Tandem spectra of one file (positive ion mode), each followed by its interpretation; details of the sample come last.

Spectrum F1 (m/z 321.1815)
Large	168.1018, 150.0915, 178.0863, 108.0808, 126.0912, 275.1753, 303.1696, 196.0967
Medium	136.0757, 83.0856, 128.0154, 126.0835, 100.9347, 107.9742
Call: Likely formula C17H24N2O4 ([M+H]+, ion C17H25N2O4+). Confidence 0.91. RT = 3.7 min.
Fragment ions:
303.1696 C17H23N2O3+
275.1753 C16H23N2O2+
196.0967 C10H14NO3+
178.0863 C10H12NO2+
168.1018 C9H14NO2+
150.0915 C9H12NO+
136.0757 C8H10NO+
126.0912 C7H12NO+
108.0808 C7H10N+
83.0856 C6H11+

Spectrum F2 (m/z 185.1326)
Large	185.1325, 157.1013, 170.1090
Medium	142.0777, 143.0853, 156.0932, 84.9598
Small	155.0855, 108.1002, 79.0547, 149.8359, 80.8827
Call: Composition C14H17+; not identified further. Confidence 1.00. RT = 3.7 min.
Fragment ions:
185.1325 C14H17+ (precursor)
170.1090 C13H14+•
157.1013 C12H13+
156.0932 C12H12+•
143.0853 C11H11+
142.0777 C11H10+•

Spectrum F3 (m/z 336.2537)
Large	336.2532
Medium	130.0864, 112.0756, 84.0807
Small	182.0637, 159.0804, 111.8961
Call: Composition C20H34NO3+; not identified further. Confidence 0.97. RT = 3.8 min.
Fragment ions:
336.2532 C20H34NO3+ (precursor)
159.0804 C11H11O+
130.0864 C6H12NO2+
112.0756 C6H10NO+
84.0807 C5H10N+
Candidates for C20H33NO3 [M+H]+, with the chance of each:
CC(C)C(OC(=O)N1CCCCC1)OC1C2CC3CC(C2)CC1C3 0.10
CC(C)(C)C1CCC(OC(=O)C2CCN(C(=O)C3CC3)CC2)CC1 0.06
CC(C)(C)C1CCC(OC(=O)C2CCCN(C(=O)C3CC3)C2)CC1 0.04
not listed 0.80

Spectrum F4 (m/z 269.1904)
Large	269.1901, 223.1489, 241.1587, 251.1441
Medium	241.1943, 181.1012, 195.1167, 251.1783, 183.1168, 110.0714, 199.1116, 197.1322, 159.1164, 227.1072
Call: Composition C19H25O+; not identified further. Confidence 1.00. RT = 3.8 min.
Fragment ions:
269.1901 C19H25O+ (precursor)
241.1943 C18H25+
241.1587 C17H21O+
223.1489 C17H19+
199.1116 C14H15O+
197.1322 C15H17+
195.1167 C15H15+
183.1168 C14H15+
181.1012 C14H13+
159.1164 C12H15+

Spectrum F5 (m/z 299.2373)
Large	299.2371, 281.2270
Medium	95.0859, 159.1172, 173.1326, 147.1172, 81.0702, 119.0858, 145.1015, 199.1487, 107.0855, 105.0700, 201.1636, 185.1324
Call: Composition C21H31O+; not identified further. Confidence 1.00. RT = 3.9 min.
Fragment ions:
299.2371 C21H31O+ (precursor)
281.2270 C21H29+
201.1636 C15H21+
199.1487 C15H19+
185.1324 C14H17+
173.1326 C13H17+
159.1172 C12H15+
147.1172 C11H15+
145.1015 C11H13+
119.0858 C9H11+
107.0855 C8H11+
105.0700 C8H9+
95.0859 C7H11+
81.0702 C6H9+
Candidates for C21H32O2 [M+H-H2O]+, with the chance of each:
5beta-pregnan-3,20-dione, CC(=O)C1CCC2C3CCC4CC(=O)CCC4(C)C3CCC12C 0.22
CC(=O)C1CCC2C3CC=C4CCCCC4(C)C3C(O)CC12C 0.07
CC(=O)C1CCC2C3CCC4CC=CCC4(C)C3CC(O)C12C (in silico) 0.03
not listed 0.68

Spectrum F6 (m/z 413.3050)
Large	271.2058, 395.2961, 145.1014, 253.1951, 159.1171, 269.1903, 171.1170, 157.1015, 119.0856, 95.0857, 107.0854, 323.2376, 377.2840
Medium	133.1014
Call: Composition C27H41O3+; not identified further. Confidence 0.99. RT = 4.1 min.
Fragment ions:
395.2961 C27H39O2+
377.2840 C27H37O+
323.2376 C23H31O+
271.2058 C19H27O+
269.1903 C19H25O+
253.1951 C19H25+
171.1170 C13H15+
159.1171 C12H15+
157.1015 C12H13+
145.1014 C11H13+
133.1014 C10H13+
119.0856 C9H11+
107.0854 C8H11+
95.0857 C7H11+

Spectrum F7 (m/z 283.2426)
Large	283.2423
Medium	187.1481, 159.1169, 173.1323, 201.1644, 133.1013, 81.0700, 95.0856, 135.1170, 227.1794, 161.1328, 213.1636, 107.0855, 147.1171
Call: Composition C21H31+; not identified further. Confidence 0.95. RT = 4.1 min.
Fragment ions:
283.2423 C21H31+ (precursor)
227.1794 C17H23+
213.1636 C16H21+
201.1644 C15H21+
187.1481 C14H19+
173.1323 C13H17+
161.1328 C12H17+
159.1169 C12H15+
147.1171 C11H15+
135.1170 C10H15+
133.1013 C10H13+
107.0855 C8H11+
95.0856 C7H11+
81.0700 C6H9+
Candidates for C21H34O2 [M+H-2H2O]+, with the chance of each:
C=CC1CCC2C3C(O)CC4CC(O)CCC4(C)C3CCC12C 0.16
C=CC1CCC2C3CCC4CC(O)CCC4(C)C3CC(O)C12C 0.09
not listed 0.75

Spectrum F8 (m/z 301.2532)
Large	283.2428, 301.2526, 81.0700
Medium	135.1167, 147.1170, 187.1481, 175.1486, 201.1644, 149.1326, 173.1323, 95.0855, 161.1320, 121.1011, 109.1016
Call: Composition C21H33O+; not identified further. Confidence 1.00. RT = 4.1 min.
Fragment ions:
301.2526 C21H33O+ (precursor)
283.2428 C21H31+
201.1644 C15H21+
187.1481 C14H19+
175.1486 C13H19+
173.1323 C13H17+
161.1320 C12H17+
149.1326 C11H17+
147.1170 C11H15+
135.1167 C10H15+
121.1011 C9H13+
109.1016 C8H13+
95.0855 C7H11+
81.0700 C6H9+

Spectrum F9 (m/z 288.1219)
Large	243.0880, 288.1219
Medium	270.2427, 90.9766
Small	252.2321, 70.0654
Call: Not annotated. RT = 4.2 min

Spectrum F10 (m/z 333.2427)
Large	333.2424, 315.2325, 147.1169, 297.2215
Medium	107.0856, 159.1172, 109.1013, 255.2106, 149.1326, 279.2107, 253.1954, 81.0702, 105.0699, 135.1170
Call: Likely formula C21H32O3 ([M+H]+, ion C21H33O3+). Confidence 0.84. RT = 4.2 min.
Fragment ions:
333.2424 C21H33O3+ (precursor)
315.2325 C21H31O2+
297.2215 C21H29O+
279.2107 C21H27+
255.2106 C19H27+
253.1954 C19H25+
159.1172 C12H15+
149.1326 C11H17+
147.1169 C11H15+
135.1170 C10H15+
109.1013 C8H13+
107.0856 C8H11+
105.0699 C8H9+
81.0702 C6H9+
Candidates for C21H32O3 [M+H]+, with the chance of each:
Alfaxalone, CC(=O)C1CCC2C3CCC4CC(O)CCC4(C)C3C(=O)CC12C 0.24
CC(=O)C1CCC2C3CCC4CCC(O)CC4(C)C3C(=O)CC12C 0.06
CC(=O)C1CCC2C3CCC4CCCC(O)C4(C)C3C(=O)CC12C 0.05
CC(=O)C1CCC2C3CCC4CC(O)C(=O)CC4(C)C3CCC12C 0.05
CC(=O)C1CCC2(C)C(CCC3C4CCC(=O)OC4(C)CCC32)C1 (in silico) 0.03
not listed 0.57

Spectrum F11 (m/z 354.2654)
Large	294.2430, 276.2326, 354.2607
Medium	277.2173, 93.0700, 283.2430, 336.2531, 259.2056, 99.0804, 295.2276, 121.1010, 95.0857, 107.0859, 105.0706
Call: Composition C20H36NO4+; not identified further. Confidence 1.00. RT = 4.3 min.
Fragment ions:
354.2607 C20H36NO4+ (precursor)
336.2531 C20H34NO3+
295.2276 C18H31O3+
294.2430 C18H32NO2+
277.2173 C18H29O2+
276.2326 C18H30NO+
259.2056 C18H27O+
121.1010 C9H13+
107.0859 C8H11+
105.0706 C8H9+
99.0804 C6H11O+
95.0857 C7H11+
93.0700 C7H9+

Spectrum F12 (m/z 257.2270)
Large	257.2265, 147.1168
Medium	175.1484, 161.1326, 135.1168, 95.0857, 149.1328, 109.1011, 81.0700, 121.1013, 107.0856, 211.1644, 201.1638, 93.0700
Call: Composition C19H29+; not identified further. Confidence 1.00. RT = 4.3 min.
Fragment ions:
257.2265 C19H29+ (precursor)
201.1638 C15H21+
175.1484 C13H19+
161.1326 C12H17+
149.1328 C11H17+
147.1168 C11H15+
135.1168 C10H15+
121.1013 C9H13+
109.1011 C8H13+
107.0856 C8H11+
95.0857 C7H11+
93.0700 C7H9+
81.0700 C6H9+
Candidates, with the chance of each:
Androstane-3,17-diol, CC12CCC3C(CCC4CC(O)CCC43C)C1CCC2O as [M+H-2H2O]+ 0.12
CC12CCCC1C1CC=C3CC(O)CCC3(C)C1CC2 as [M+H-H2O]+ 0.09
CC12CCCC=C1CCC1C2CCC2(C)C(O)CCC12 as [M+H-H2O]+ 0.09
not listed 0.70

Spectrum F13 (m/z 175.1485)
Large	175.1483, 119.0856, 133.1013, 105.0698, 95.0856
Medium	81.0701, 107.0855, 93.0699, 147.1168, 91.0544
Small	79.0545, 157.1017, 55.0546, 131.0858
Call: Composition C13H19+; not identified further. Confidence 1.00. RT = 4.3 min.
Fragment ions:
175.1483 C13H19+ (precursor)
147.1168 C11H15+
133.1013 C10H13+
131.0858 C10H11+
119.0856 C9H11+
107.0855 C8H11+
105.0698 C8H9+
95.0856 C7H11+
93.0699 C7H9+
91.0544 C7H7+
81.0701 C6H9+
79.0545 C6H7+
55.0546 C4H7+

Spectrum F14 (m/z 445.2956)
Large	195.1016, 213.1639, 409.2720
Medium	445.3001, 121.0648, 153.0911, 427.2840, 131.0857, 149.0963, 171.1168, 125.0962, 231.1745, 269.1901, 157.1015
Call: Composition C27H41O5+; not identified further. Confidence 0.99. RT = 4.4 min.
Fragment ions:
445.3001 C27H41O5+ (precursor)
427.2840 C27H39O4+
269.1901 C19H25O+
231.1745 C16H23O+
213.1639 C16H21+
195.1016 C11H15O3+
171.1168 C13H15+
157.1015 C12H13+
153.0911 C9H13O2+
149.0963 C10H13O+
131.0857 C10H11+
125.0962 C8H13O+
121.0648 C8H9O+

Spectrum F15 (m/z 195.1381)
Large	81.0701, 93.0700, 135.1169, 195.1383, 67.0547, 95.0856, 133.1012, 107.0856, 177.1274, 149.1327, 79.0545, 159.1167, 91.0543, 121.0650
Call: Composition C12H19O2+; not identified further. Confidence 1.00. RT = 4.4 min.
Fragment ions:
195.1383 C12H19O2+ (precursor)
177.1274 C12H17O+
159.1167 C12H15+
149.1327 C11H17+
135.1169 C10H15+
133.1012 C10H13+
121.0650 C8H9O+
107.0856 C8H11+
95.0856 C7H11+
93.0700 C7H9+
91.0543 C7H7+
81.0701 C6H9+
79.0545 C6H7+
67.0547 C5H7+

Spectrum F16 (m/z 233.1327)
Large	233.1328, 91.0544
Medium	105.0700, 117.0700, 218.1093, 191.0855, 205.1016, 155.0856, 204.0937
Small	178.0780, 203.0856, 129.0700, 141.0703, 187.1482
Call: Composition C18H17+; not identified further. Confidence 1.00. RT = 4.4 min.
Fragment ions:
233.1328 C18H17+ (precursor)
218.1093 C17H14+•
205.1016 C16H13+
204.0937 C16H12+•
203.0856 C16H11+
191.0855 C15H11+
155.0856 C12H11+
141.0703 C11H9+
129.0700 C10H9+
117.0700 C9H9+
105.0700 C8H9+
91.0544 C7H7+

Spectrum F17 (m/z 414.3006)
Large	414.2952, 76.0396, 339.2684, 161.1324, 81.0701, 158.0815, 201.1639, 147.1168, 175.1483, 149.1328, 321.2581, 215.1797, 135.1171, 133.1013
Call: Composition C26H40NO3+; not identified further. Likely class: Steroids and steroid derivatives. Confidence 1.00. RT = 4.4 min.
Fragment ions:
339.2684 C24H35O+
321.2581 C24H33+
215.1797 C16H23+
201.1639 C15H21+
175.1483 C13H19+
161.1324 C12H17+
158.0815 C7H12NO3+
149.1328 C11H17+
147.1168 C11H15+
135.1171 C10H15+
133.1013 C10H13+
81.0701 C6H9+
76.0396 C2H6NO2+

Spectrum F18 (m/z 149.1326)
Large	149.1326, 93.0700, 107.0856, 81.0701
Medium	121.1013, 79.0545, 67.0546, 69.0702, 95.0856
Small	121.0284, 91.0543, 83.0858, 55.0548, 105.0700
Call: Composition C11H17+; not identified further. Confidence 1.00. RT = 4.4 min.
Fragment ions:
149.1326 C11H17+ (precursor)
121.1013 C9H13+
107.0856 C8H11+
105.0700 C8H9+
95.0856 C7H11+
93.0700 C7H9+
91.0543 C7H7+
83.0858 C6H11+
81.0701 C6H9+
79.0545 C6H7+
69.0702 C5H9+
67.0546 C5H7+
55.0548 C4H7+

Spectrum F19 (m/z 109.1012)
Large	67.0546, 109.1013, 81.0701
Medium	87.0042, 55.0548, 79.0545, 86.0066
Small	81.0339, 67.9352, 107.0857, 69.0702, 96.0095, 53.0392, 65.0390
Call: Composition C8H13+; not identified further. Confidence 1.00. RT = 4.4 min.
Fragment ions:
109.1013 C8H13+ (precursor)
81.0701 C6H9+
79.0545 C6H7+
67.0546 C5H7+
55.0548 C4H7+

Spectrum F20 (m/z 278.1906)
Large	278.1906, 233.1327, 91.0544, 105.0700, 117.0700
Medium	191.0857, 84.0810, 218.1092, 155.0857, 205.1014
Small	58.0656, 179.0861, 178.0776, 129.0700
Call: Amitriptyline, C20H23N, [M+H]+, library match (level 2). SMILES CN(C)CCC=C1c2ccccc2CCc2ccccc21. RT = 4.4 min.
Fragment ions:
278.1906 C20H24N+ (precursor)
233.1327 C18H17+
218.1092 C17H14+•
205.1014 C16H13+ (piece *C=C1c2ccccc2CCc2ccccc21)
191.0857 C15H11+
179.0861 C14H11+
155.0857 C12H11+
129.0700 C10H9+
117.0700 C9H9+
105.0700 C8H9+
91.0544 C7H7+ benzyl/tropylium
84.0810 C5H10N+
58.0656 C3H8N+ dimethyliminium

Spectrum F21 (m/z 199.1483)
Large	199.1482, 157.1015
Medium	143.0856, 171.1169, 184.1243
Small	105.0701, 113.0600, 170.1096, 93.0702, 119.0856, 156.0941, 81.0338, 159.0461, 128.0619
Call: Composition C15H19+; not identified further. Confidence 1.00. RT = 4.5 min.
Fragment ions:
199.1482 C15H19+ (precursor)
184.1243 C14H16+•
171.1169 C13H15+
157.1015 C12H13+
143.0856 C11H11+
119.0856 C9H11+
105.0701 C8H9+
93.0702 C7H9+

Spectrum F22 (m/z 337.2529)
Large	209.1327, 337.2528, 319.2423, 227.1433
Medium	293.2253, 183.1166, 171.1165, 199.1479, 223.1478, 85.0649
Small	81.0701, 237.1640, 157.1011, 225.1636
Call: Tentative composition C24H33O+. Confidence 0.84. RT = 4.5 min.
Fragment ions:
337.2528 C24H33O+ (precursor)
319.2423 C24H31+
237.1640 C18H21+
227.1433 C16H19O+
223.1478 C17H19+
209.1327 C16H17+
199.1479 C15H19+
183.1166 C14H15+
171.1165 C13H15+
85.0649 C5H9O+
81.0701 C6H9+

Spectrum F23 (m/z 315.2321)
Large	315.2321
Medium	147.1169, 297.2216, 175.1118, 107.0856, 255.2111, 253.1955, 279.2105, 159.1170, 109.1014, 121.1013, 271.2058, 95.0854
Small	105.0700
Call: Composition C21H31O2+; not identified further. Likely class: Steroids and steroid derivatives. Confidence 1.00. RT = 4.5 min.
Fragment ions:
315.2321 C21H31O2+ (precursor)
297.2216 C21H29O+
279.2105 C21H27+
271.2058 C19H27O+
255.2111 C19H27+
253.1955 C19H25+
175.1118 C12H15O+
159.1170 C12H15+
147.1169 C11H15+
121.1013 C9H13+
109.1014 C8H13+
107.0856 C8H11+
105.0700 C8H9+
95.0854 C7H11+
Candidates, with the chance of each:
Alfaxalone, CC(=O)C1CCC2C3CCC4CC(O)CCC4(C)C3C(=O)CC12C as [M+H-H2O]+ 0.30
16-Dehydropregnenolone, CC(=O)C1=CCC2C3CC=C4CC(O)CCC4(C)C3CCC12C as [M+H]+ 0.11
21-Hydroxypregnenolone, CC12CCC(O)CC1=CCC1C2CCC2(C)C(C(=O)CO)CCC12 as [M+H-H2O]+ 0.10
CC12CC(=O)C3C(CCC4CC(O)CCC43C)C1CCC2=CCO as [M+H-H2O]+ 0.06
3alpha,20alpha,21-Trihydroxy-5beta-pregnane-11-one, CC12CC(=O)C3C(CCC4CC(O)CCC43C)C1CCC2C(O)CO as [M+H-2H2O]+ 0.06
not listed 0.37

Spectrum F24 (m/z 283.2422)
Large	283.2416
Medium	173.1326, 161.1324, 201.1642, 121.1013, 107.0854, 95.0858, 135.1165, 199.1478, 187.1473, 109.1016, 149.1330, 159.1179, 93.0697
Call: Composition C21H31+; not identified further. Confidence 0.95. RT = 4.5 min.
Fragment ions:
283.2416 C21H31+ (precursor)
201.1642 C15H21+
199.1478 C15H19+
187.1473 C14H19+
173.1326 C13H17+
161.1324 C12H17+
159.1179 C12H15+
149.1330 C11H17+
135.1165 C10H15+
121.1013 C9H13+
109.1016 C8H13+
107.0854 C8H11+
95.0858 C7H11+
93.0697 C7H9+
Candidates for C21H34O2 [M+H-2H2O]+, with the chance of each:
C=CC1CCC2C3C(O)CC4CC(O)CCC4(C)C3CCC12C 0.15
C=CC1CCC2C3CCC4CC(O)CCC4(C)C3CC(O)C12C 0.09
not listed 0.76

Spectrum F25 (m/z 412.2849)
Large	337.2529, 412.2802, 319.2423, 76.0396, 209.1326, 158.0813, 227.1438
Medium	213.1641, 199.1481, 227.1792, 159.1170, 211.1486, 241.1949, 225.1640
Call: Not annotated. RT = 4.5 min

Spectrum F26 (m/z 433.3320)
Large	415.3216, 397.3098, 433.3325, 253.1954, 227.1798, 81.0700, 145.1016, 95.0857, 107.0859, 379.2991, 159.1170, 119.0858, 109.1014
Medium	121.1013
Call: Composition C27H45O4+; not identified further. Confidence 1.00. RT = 4.5 min.
Fragment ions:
433.3325 C27H45O4+ (precursor)
415.3216 C27H43O3+
397.3098 C27H41O2+
379.2991 C27H39O+
227.1798 C17H23+
159.1170 C12H15+
145.1016 C11H13+
121.1013 C9H13+
119.0858 C9H11+
109.1014 C8H13+
107.0859 C8H11+
95.0857 C7H11+
81.0700 C6H9+

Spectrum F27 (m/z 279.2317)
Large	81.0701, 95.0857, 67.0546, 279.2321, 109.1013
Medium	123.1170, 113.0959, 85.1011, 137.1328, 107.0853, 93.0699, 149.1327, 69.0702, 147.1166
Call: Composition C18H31O2+; not identified further. Confidence 1.00. RT = 4.6 min.
Fragment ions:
279.2321 C18H31O2+ (precursor)
149.1327 C11H17+
147.1166 C11H15+
137.1328 C10H17+
123.1170 C9H15+
113.0959 C7H13O+
109.1013 C8H13+
107.0853 C8H11+
95.0857 C7H11+
93.0699 C7H9+
85.1011 C6H13+
81.0701 C6H9+
69.0702 C5H9+
67.0546 C5H7+

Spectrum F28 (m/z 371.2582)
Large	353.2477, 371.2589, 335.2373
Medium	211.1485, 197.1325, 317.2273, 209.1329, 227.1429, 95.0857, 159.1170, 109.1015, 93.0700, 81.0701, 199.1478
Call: Composition C24H35O3+; not identified further. Confidence 1.00. RT = 4.6 min.
Fragment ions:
371.2589 C24H35O3+ (precursor)
353.2477 C24H33O2+
335.2373 C24H31O+
317.2273 C24H29+
227.1429 C16H19O+
211.1485 C16H19+
209.1329 C16H17+
199.1478 C15H19+
197.1325 C15H17+
159.1170 C12H15+
109.1015 C8H13+
95.0857 C7H11+
93.0700 C7H9+
81.0701 C6H9+

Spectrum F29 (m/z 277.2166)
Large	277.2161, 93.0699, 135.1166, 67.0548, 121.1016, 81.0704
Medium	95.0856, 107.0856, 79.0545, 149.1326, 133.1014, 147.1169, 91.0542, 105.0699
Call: Composition C18H29O2+; not identified further. Likely class: Fatty Acyls. Confidence 1.00. RT = 4.7 min.
Fragment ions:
277.2161 C18H29O2+ (precursor)
149.1326 C11H17+
147.1169 C11H15+
135.1166 C10H15+
133.1014 C10H13+
121.1016 C9H13+
107.0856 C8H11+
105.0699 C8H9+
95.0856 C7H11+
93.0699 C7H9+
91.0542 C7H7+
81.0704 C6H9+
79.0545 C6H7+
67.0548 C5H7+

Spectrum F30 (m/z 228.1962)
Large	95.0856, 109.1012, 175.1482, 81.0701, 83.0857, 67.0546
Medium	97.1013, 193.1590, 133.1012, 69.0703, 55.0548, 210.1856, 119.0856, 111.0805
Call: Composition C13H26NO2+; not identified further. Likely class: Fatty Acyls. Confidence 1.00. RT = 4.7 min.
Fragment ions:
210.1856 C13H24NO+
193.1590 C13H21O+
175.1482 C13H19+
133.1012 C10H13+
119.0856 C9H11+
111.0805 C7H11O+
109.1012 C8H13+
97.1013 C7H13+
95.0856 C7H11+
83.0857 C6H11+
81.0701 C6H9+
69.0703 C5H9+
67.0546 C5H7+
55.0548 C4H7+

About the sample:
Source given for the study: environmental samples
Acquired on: Q Exactive
This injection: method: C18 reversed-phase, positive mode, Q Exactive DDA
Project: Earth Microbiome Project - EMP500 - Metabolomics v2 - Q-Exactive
